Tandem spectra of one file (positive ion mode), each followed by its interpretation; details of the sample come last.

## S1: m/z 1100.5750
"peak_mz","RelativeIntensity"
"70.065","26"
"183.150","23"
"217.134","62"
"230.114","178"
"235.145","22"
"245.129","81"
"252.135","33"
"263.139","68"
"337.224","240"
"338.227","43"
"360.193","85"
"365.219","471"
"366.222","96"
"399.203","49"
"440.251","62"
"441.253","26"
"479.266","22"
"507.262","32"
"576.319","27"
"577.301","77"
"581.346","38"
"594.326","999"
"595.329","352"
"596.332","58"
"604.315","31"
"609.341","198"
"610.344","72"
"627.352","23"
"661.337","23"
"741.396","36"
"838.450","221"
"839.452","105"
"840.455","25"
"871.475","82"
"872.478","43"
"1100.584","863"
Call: Unassigned. RT = 6.0 min

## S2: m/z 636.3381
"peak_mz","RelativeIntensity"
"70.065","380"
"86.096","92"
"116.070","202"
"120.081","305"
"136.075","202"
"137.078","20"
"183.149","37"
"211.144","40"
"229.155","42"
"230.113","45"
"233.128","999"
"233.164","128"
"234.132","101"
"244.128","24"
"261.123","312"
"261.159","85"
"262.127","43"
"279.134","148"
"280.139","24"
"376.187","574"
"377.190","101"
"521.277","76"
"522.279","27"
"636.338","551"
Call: Ion C34H46N5O7+, likely [M+H]+ of C34H45N5O7; structure open. RT = 6.3 min.
Annotated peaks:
70.065 C4H8N+
86.096 C5H12N+
116.070 C5H10NO2+
120.081 C8H10N+
136.075 C8H10NO+
211.144 C11H19N2O2+
230.113 C9H16N3O4+
233.128 C13H17N2O2+
233.164 C14H21N2O+
261.123 C14H17N2O3+
261.159 C15H21N2O2+
279.134 C14H19N2O4+
376.187 C19H26N3O5+
636.338 C34H46N5O7+ precursor
Ranked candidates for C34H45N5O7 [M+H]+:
CCC(C)C(NC(=O)C(N)Cc1ccccc1)C(=O)N1CCCC1C(=O)NC(Cc1ccc(O)cc1)C(=O)N1CCCC1C(=O)O (in silico), p=0.07
CC(C)CC(NC(=O)C(N)Cc1ccccc1)C(=O)N1CCCC1C(=O)NC(Cc1ccc(O)cc1)C(=O)N1CCCC1C(=O)O (in silico), p=0.03
none of these, p=0.90

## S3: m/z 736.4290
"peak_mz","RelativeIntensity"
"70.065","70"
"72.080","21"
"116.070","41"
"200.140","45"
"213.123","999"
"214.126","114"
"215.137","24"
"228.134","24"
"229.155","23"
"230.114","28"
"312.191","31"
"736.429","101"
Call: Unassigned. RT = 6.1 min

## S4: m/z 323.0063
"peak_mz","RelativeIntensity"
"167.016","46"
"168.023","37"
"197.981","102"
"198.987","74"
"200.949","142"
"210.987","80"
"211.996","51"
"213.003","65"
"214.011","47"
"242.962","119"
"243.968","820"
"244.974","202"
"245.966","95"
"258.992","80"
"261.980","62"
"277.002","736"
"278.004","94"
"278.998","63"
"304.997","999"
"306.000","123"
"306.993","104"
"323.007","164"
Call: Ion C11H15O5S3+, likely [M+H]+ of C11H14O5S3; structure open. RT = 6.2 min.
Annotated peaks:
167.016 C8H7O2S+
197.981 C8H6O2S2+•
198.987 C8H7O2S2+
200.949 C7H5OS3+
210.987 C9H7O2S2+
213.003 C9H9O2S2+
243.968 C9H8O2S3+•
258.992 C10H11O2S3+ loss of CH2O2 + H2O
277.002 C10H13O3S3+ loss of CH2O2
304.997 C11H13O4S3+ loss of H2O
323.007 C11H15O5S3+ precursor

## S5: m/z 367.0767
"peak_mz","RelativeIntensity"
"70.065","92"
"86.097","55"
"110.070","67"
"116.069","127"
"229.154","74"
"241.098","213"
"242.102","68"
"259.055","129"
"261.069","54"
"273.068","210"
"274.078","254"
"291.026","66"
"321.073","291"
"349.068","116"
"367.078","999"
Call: Ion C16H19N2O4S2+, likely [M+H]+ of C16H18N2O4S2; structure open. RT = 6.2 min.
Annotated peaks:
70.065 C4H8N+
86.097 C5H12N+
241.098 C14H13N2O2+
259.055 C10H15N2O2S2+
261.069 C13H13N2O2S+
273.068 C14H13N2O2S+ loss of C2H6O2S
274.078 C14H14N2O2S+•
291.026 C13H11N2O2S2+ loss of C3H8O2
321.073 C15H17N2O2S2+ loss of CH2O2
349.068 C16H17N2O3S2+ loss of H2O
367.078 C16H19N2O4S2+ precursor

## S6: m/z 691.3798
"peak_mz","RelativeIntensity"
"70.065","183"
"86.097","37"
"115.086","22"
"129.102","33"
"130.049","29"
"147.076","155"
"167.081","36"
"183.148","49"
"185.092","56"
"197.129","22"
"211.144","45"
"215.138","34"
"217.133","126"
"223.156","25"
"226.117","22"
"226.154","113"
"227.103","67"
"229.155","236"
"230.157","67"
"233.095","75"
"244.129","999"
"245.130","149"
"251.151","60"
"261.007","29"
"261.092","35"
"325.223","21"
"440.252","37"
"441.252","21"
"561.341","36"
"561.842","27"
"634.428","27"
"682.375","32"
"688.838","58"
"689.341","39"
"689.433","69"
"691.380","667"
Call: Unassigned. RT = 6.1 min

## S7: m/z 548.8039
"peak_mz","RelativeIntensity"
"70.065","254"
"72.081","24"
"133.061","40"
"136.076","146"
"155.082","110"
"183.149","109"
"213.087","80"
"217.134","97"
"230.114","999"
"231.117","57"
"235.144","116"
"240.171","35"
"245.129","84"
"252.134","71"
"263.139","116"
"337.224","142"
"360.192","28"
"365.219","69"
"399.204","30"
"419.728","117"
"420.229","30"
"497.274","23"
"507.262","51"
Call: No confident match or formula. RT = 5.9 min

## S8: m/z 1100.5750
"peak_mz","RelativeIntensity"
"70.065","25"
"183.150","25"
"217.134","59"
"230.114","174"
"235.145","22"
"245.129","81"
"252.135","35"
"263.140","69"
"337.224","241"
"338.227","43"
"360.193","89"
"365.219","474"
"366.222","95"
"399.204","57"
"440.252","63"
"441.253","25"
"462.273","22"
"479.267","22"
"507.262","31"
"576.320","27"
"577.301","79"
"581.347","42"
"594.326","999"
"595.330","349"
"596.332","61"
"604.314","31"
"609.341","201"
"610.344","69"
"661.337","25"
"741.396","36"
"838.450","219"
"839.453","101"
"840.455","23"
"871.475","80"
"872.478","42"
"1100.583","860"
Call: Unknown. RT = 5.9 min

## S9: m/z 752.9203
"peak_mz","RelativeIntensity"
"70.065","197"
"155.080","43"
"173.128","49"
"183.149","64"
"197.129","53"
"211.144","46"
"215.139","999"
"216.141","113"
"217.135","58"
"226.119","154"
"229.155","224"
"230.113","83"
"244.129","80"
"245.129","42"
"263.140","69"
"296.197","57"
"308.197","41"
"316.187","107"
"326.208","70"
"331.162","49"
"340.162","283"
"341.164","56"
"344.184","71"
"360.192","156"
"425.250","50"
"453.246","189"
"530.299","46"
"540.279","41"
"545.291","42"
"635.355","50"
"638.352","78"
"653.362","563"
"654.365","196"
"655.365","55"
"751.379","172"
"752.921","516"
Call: Not annotated. RT = 5.7 min

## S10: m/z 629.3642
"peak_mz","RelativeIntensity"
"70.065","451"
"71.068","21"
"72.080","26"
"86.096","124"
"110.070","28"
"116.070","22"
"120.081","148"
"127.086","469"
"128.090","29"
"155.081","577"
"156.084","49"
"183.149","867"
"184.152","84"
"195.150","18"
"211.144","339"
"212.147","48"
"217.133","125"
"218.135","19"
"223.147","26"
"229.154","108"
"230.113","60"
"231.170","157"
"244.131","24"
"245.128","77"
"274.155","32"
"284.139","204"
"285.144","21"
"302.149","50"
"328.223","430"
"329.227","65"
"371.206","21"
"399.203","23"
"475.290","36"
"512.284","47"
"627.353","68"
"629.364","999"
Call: Ion C32H49N6O7+, likely [M+H]+ of C32H48N6O7; structure open. Likely class: Polypeptides. RT = 5.8 min.
Annotated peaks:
70.065 C4H8N+
86.096 C5H12N+
120.081 C8H10N+
127.086 C6H11N2O+
155.081 C7H11N2O2+
211.144 C11H19N2O2+
217.133 C13H17N2O+
230.113 C9H16N3O4+
231.170 C11H23N2O3+
245.128 C14H17N2O2+
284.139 C16H18N3O2+
302.149 C16H20N3O3+
328.223 C16H30N3O4+
475.290 C25H39N4O5+
512.284 C27H38N5O5+
629.364 C32H49N6O7+ precursor
Ranked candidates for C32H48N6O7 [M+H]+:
CCC(C)C(NC(=O)C1CCCN1C(=O)C(Cc1ccccc1)NC(=O)C1CCCN1C(=O)CN)C(=O)NC(C(=O)O)C(C)C, p=0.44
CC(C)CC(NC(=O)C1CCCN1C(=O)C(Cc1ccccc1)NC(=O)C1CCCN1C(=O)CN)C(=O)NC(C(=O)O)C(C)C (in silico), p=0.07
none of these, p=0.49

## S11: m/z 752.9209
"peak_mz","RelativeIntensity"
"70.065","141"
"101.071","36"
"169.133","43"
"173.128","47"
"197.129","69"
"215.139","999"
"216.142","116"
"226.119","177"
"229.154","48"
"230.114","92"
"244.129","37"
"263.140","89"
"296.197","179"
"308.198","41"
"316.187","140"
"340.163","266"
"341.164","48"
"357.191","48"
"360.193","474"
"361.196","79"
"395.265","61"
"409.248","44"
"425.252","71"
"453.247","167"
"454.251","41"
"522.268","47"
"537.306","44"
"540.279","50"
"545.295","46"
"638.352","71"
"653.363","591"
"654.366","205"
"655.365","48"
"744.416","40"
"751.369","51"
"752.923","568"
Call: Unassigned. RT = 5.9 min

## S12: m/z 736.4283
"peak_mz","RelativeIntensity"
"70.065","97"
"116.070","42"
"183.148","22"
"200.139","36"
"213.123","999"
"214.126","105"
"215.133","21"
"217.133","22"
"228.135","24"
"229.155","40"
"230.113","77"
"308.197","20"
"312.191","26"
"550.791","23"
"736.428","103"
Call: No annotation. RT = 6.1 min

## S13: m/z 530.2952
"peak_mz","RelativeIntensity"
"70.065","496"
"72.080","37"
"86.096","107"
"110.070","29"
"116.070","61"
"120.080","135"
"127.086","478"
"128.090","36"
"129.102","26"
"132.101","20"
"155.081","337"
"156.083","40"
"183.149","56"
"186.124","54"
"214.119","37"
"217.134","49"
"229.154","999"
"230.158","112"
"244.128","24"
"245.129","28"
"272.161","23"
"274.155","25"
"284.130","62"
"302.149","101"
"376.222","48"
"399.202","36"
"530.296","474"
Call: Ion C27H40N5O6+, likely [M+H]+ of C27H39N5O6; structure open. RT = 5.7 min.
Annotated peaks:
70.065 C4H8N+
86.096 C5H12N+
116.070 C5H10NO2+
120.080 C8H10N+
127.086 C6H11N2O+
155.081 C7H11N2O2+
186.124 C8H16N3O2+
217.134 C13H17N2O+
302.149 C16H20N3O3+
376.222 C20H30N3O4+
530.296 C27H40N5O6+ precursor
Ranked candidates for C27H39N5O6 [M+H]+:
CCC(C)C(NC(=O)C1CCCN1C(=O)C(Cc1ccccc1)NC(=O)C1CCCN1C(=O)CN)C(=O)O, p=0.49
CC(C)CC(NC(=O)C1CCCN1C(=O)C(Cc1ccccc1)NC(=O)C1CCCN1C(=O)CN)C(=O)O, p=0.21
none of these, p=0.30

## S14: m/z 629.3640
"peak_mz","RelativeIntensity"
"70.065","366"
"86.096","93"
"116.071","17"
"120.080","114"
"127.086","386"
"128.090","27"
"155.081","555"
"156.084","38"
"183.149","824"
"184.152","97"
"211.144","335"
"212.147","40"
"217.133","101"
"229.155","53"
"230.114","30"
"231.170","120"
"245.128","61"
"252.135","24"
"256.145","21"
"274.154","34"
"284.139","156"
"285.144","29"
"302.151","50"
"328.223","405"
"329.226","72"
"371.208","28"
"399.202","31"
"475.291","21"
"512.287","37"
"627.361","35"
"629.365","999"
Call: Ion C32H49N6O7+, likely [M+H]+ of C32H48N6O7; structure open. RT = 5.9 min.
Annotated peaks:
70.065 C4H8N+
86.096 C5H12N+
120.080 C8H10N+
127.086 C6H11N2O+
155.081 C7H11N2O2+
211.144 C11H19N2O2+
217.133 C13H17N2O+
231.170 C11H23N2O3+
245.128 C14H17N2O2+
274.154 C15H20N3O2+
284.139 C16H18N3O2+
328.223 C16H30N3O4+
512.287 C27H38N5O5+
Ranked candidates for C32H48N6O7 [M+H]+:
CCC(C)C(NC(=O)C1CCCN1C(=O)C(Cc1ccccc1)NC(=O)C1CCCN1C(=O)CN)C(=O)NC(C(=O)O)C(C)C, p=0.44
CC(C)CC(NC(=O)C1CCCN1C(=O)C(Cc1ccccc1)NC(=O)C1CCCN1C(=O)CN)C(=O)NC(C(=O)O)C(C)C (in silico), p=0.07
none of these, p=0.49

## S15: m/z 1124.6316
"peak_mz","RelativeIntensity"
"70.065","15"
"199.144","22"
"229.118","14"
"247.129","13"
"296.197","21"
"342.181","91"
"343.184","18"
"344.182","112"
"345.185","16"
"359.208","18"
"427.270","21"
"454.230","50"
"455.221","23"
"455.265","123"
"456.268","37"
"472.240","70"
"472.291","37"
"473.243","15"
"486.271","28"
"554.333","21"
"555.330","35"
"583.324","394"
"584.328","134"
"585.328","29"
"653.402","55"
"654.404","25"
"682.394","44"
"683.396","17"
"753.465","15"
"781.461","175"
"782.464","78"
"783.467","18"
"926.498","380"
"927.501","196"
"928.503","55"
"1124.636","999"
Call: No annotation. RT = 6.3 min

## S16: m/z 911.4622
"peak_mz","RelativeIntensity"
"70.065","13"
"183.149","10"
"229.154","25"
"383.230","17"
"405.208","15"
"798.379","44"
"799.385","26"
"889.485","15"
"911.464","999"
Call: Ion C46H64N8NaO10+, likely [M+Na]+ of C46H64N8O10; structure open. This ion alone may not settle the call. RT = 6.4 min.
Annotated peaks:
70.065 C4H8N+
911.464 C46H64N8NaO10+ precursor

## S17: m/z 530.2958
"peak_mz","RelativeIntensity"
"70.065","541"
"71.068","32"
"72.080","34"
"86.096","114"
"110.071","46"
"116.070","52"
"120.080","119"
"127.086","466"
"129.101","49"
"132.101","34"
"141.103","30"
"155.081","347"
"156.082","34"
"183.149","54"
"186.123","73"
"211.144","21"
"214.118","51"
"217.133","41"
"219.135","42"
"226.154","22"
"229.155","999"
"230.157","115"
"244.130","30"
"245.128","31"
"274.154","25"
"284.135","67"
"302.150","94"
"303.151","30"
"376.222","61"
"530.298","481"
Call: Ion C27H40N5O6+, likely [M+H]+ of C27H39N5O6; structure open. RT = 5.7 min.
Annotated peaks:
70.065 C4H8N+
86.096 C5H12N+
110.071 C5H8N3+
116.070 C5H10NO2+
120.080 C8H10N+
127.086 C6H11N2O+
129.101 C6H13N2O+
155.081 C7H11N2O2+
186.123 C8H16N3O2+
214.118 C9H16N3O3+
217.133 C13H17N2O+
219.135 C9H19N2O4+
284.135 C11H18N5O4+
302.150 C16H20N3O3+
376.222 C20H30N3O4+
530.298 C27H40N5O6+ precursor
Ranked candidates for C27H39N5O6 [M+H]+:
CCC(C)C(NC(=O)C1CCCN1C(=O)C(Cc1ccccc1)NC(=O)C1CCCN1C(=O)CN)C(=O)O, p=0.49
CC(C)CC(NC(=O)C1CCCN1C(=O)C(Cc1ccccc1)NC(=O)C1CCCN1C(=O)CN)C(=O)O, p=0.21
none of these, p=0.30

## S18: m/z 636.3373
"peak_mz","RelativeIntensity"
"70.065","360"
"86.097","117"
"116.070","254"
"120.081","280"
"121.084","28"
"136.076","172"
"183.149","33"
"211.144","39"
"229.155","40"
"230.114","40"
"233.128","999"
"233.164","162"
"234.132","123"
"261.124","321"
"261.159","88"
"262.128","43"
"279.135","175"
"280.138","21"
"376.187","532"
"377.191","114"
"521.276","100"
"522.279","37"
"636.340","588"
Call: Ion C34H46N5O7+, likely [M+H]+ of C34H45N5O7; structure open. RT = 6.4 min.
Annotated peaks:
70.065 C4H8N+
86.097 C5H12N+
116.070 C5H10NO2+
120.081 C8H10N+
136.076 C8H10NO+
233.128 C13H17N2O2+
233.164 C14H21N2O+
261.124 C14H17N2O3+
261.159 C15H21N2O2+
279.135 C14H19N2O4+
376.187 C19H26N3O5+
521.276 C29H37N4O5+
636.340 C34H46N5O7+ precursor
Ranked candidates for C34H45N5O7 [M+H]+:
CCC(C)C(NC(=O)C(N)Cc1ccccc1)C(=O)N1CCCC1C(=O)NC(Cc1ccc(O)cc1)C(=O)N1CCCC1C(=O)O (in silico), p=0.07
CC(C)CC(NC(=O)C(N)Cc1ccccc1)C(=O)N1CCCC1C(=O)NC(Cc1ccc(O)cc1)C(=O)N1CCCC1C(=O)O (in silico), p=0.03
none of these, p=0.90

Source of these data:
Organism or sample type: Burkholderia
Instrument: impact
Run details: medium: LB; strain: Burkholderia cenocepacia J2315; extract: solid-phase extraction; treatment: untreated control; time: 24 h
Study: Burkholderia trimethoprim LB
MassIVE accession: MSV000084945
